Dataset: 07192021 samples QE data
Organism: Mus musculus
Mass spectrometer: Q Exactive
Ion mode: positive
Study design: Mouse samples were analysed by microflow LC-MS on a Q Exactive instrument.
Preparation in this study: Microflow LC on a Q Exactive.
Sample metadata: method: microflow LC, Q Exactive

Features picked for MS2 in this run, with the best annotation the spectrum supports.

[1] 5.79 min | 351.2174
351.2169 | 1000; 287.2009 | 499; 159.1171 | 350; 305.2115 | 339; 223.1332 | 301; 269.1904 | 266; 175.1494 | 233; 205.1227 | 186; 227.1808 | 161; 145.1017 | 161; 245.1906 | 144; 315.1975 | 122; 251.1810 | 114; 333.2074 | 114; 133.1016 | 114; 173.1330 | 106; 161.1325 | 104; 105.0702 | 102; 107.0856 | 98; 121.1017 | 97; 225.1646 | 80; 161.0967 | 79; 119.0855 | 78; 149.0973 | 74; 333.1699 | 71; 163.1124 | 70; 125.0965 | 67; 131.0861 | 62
Composition C20H31O5+; not identified further. Estimated probability 1.00.
Peak formulas, by exact mass: 351.2169 = C20H31O5+ (precursor) | 333.2074 = C20H29O4+ loss of H2O | 305.2115 = C19H29O3+ loss of CH2O2 | 287.2009 = C19H27O2+ loss of CH2O2 + H2O | 269.1904 = C19H25O+ loss of CH6O4 | 245.1906 = C17H25O+ loss of C3H6O4 | 227.1808 = C17H23+ loss of C3H8O5 | 225.1646 = C17H21+ loss of C3H10O5 | 223.1332 = C13H19O3+ loss of C7H12O2 | 205.1227 = C13H17O2+ loss of C7H14O3 | 175.1494 = C13H19+ loss of C7H12O5 | 173.1330 = C13H17+ loss of C7H14O5 | 163.1124 = C11H15O+ loss of C9H16O4 | 161.1325 = C12H17+ loss of C8H14O5 | 161.0967 = C11H13O+ loss of C9H18O4 | 159.1171 = C12H15+ loss of C8H16O5 | 149.0973 = C10H13O+ | 145.1017 = C11H13+ | 133.1016 = C10H13+ | 131.0861 = C10H11+ | 125.0965 = C8H13O+ | 121.1017 = C9H13+ | 119.0855 = C9H11+ | 107.0856 = C8H11+ | 105.0702 = C8H9+

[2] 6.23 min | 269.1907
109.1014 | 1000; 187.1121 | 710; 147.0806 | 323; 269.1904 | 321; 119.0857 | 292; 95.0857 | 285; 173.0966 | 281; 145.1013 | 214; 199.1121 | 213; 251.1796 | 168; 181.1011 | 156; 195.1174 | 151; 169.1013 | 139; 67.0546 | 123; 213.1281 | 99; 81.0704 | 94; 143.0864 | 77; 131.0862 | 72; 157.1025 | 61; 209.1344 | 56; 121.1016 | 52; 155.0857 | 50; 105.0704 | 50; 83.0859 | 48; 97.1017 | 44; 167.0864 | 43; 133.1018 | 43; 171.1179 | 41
Composition C19H25O+; not identified further. Estimated probability 1.00.
Peak formulas, by exact mass: 269.1904 = C19H25O+ (precursor) | 251.1796 = C19H23+ loss of H2O | 213.1281 = C15H17O+ loss of C4H8 | 199.1121 = C14H15O+ loss of C5H10 | 195.1174 = C15H15+ loss of C4H10O | 187.1121 = C13H15O+ loss of C6H10 | 181.1011 = C14H13+ loss of C5H12O | 173.0966 = C12H13O+ loss of C7H12 | 171.1179 = C13H15+ loss of C6H10O | 169.1013 = C13H13+ loss of C6H12O | 167.0864 = C13H11+ loss of C6H14O | 155.0857 = C12H11+ loss of C7H14O | 147.0806 = C10H11O+ loss of C9H14 | 145.1013 = C11H13+ loss of C8H12O | 143.0864 = C11H11+ loss of C8H14O | 133.1018 = C10H13+ loss of C9H12O | 131.0862 = C10H11+ loss of C9H14O | 121.1016 = C9H13+ loss of C10H12O | 119.0857 = C9H11+ loss of C10H14O | 109.1014 = C8H13+ loss of C11H12O | 105.0704 = C8H9+ loss of C11H16O | 97.1017 = C7H13+ loss of C12H12O | 95.0857 = C7H11+ loss of C12H14O | 83.0859 = C6H11+ loss of C13H14O | 81.0704 = C6H9+ loss of C13H16O | 67.0546 = C5H7+

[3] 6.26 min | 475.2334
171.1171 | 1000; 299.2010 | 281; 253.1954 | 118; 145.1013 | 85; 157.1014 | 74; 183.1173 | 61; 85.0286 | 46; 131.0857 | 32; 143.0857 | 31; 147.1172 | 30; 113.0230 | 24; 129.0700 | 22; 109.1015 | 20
Ion C26H35O8+, likely [M+H]+ of C26H34O8; structure open. Estimated probability 0.90.
Peak formulas, by exact mass: 299.2010 = C20H27O2+ loss of C6H8O6 | 253.1954 = C19H25+ | 183.1173 = C14H15+ | 171.1171 = C13H15+ | 157.1014 = C12H13+ | 145.1013 = C11H13+ | 85.0286 = C4H5O2+

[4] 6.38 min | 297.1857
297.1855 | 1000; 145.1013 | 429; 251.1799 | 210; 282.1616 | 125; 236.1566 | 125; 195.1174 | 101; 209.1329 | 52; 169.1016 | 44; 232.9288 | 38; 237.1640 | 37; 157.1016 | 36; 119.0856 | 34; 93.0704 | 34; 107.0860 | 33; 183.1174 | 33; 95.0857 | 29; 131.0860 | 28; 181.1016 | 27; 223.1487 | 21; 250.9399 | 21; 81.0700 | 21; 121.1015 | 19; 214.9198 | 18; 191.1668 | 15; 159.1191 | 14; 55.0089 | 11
Composition C20H25O2+; not identified further. Estimated probability 1.00.
Peak formulas, by exact mass: 297.1855 = C20H25O2+ (precursor) | 282.1616 = C19H22O2+• | 251.1799 = C19H23+ loss of CH2O2 | 237.1640 = C18H21+ loss of C2H4O2 | 236.1566 = C18H20+• | 223.1487 = C17H19+ loss of C3H6O2 | 209.1329 = C16H17+ loss of C4H8O2 | 195.1174 = C15H15+ loss of C5H10O2 | 183.1174 = C14H15+ loss of C6H10O2 | 181.1016 = C14H13+ loss of C6H12O2 | 169.1016 = C13H13+ loss of C7H12O2 | 157.1016 = C12H13+ loss of C8H12O2 | 145.1013 = C11H13+ loss of C9H12O2 | 131.0860 = C10H11+ loss of C10H14O2 | 121.1015 = C9H13+ loss of C11H12O2 | 119.0856 = C9H11+ loss of C11H14O2 | 107.0860 = C8H11+ loss of C12H14O2 | 95.0857 = C7H11+ | 93.0704 = C7H9+ | 81.0700 = C6H9+

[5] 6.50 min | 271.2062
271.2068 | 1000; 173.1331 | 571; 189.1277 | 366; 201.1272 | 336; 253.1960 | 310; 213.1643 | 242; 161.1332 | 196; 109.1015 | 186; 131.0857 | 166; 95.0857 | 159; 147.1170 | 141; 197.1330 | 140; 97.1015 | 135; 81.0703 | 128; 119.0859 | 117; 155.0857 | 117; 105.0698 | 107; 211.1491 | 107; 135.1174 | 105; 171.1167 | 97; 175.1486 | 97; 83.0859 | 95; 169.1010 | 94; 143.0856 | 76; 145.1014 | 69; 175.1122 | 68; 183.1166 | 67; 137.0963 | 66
Composition C19H27O+; not identified further. Estimated probability 1.00.
Peak formulas, by exact mass: 271.2068 = C19H27O+ (precursor) | 253.1960 = C19H25+ loss of H2O | 213.1643 = C16H21+ loss of C3H6O | 211.1491 = C16H19+ loss of C3H8O | 201.1272 = C14H17O+ loss of C5H10 | 197.1330 = C15H17+ loss of C4H10O | 189.1277 = C13H17O+ loss of C6H10 | 183.1166 = C14H15+ loss of C5H12O | 175.1486 = C13H19+ loss of C6H8O | 175.1122 = C12H15O+ loss of C7H12 | 173.1331 = C13H17+ loss of C6H10O | 171.1167 = C13H15+ loss of C6H12O | 169.1010 = C13H13+ loss of C6H14O | 161.1332 = C12H17+ loss of C7H10O | 155.0857 = C12H11+ loss of C7H16O | 147.1170 = C11H15+ loss of C8H12O | 145.1014 = C11H13+ loss of C8H14O | 143.0856 = C11H11+ loss of C8H16O | 137.0963 = C9H13O+ loss of C10H14 | 135.1174 = C10H15+ loss of C9H12O | 131.0857 = C10H11+ loss of C9H16O | 119.0859 = C9H11+ loss of C10H16O | 109.1015 = C8H13+ loss of C11H14O | 105.0698 = C8H9+ loss of C11H18O | 97.1015 = C7H13+ loss of C12H14O | 95.0857 = C7H11+ loss of C12H16O | 83.0859 = C6H11+ loss of C13H16O | 81.0703 = C6H9+ loss of C13H18O
